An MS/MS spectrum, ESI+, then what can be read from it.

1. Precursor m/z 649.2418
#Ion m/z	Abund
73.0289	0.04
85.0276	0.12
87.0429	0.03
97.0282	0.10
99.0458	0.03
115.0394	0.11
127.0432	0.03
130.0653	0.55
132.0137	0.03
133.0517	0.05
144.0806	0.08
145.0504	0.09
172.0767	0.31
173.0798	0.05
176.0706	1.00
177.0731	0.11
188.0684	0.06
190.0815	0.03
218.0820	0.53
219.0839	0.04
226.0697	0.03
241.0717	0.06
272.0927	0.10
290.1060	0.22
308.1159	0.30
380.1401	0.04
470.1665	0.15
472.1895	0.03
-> O=C(O)Cc1cn(C2OCC(OC3OC(CO)C(O)C(O)C3O)C(O)C2OC2OC(CO)C(O)C(O)C2O)c2ccccc12 or a close isomer (C27H37NO16, [M+NH4]+). Class: Indoles and derivatives. Observed at 2.1 min.
Chance of each structure for C27H37NO16 [M+NH4]+: O=C(O)Cc1cn(C2OCC(OC3OC(CO)C(O)C(O)C3O)C(O)C2OC2OC(CO)C(O)C(O)C2O)c2ccccc12, p=100%; other, p=0%

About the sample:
Instrument: Maxis II HD Bruker q-TOF
Study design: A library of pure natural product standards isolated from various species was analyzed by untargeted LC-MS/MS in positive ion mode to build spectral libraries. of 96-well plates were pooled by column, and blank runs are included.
Run type: standard
Data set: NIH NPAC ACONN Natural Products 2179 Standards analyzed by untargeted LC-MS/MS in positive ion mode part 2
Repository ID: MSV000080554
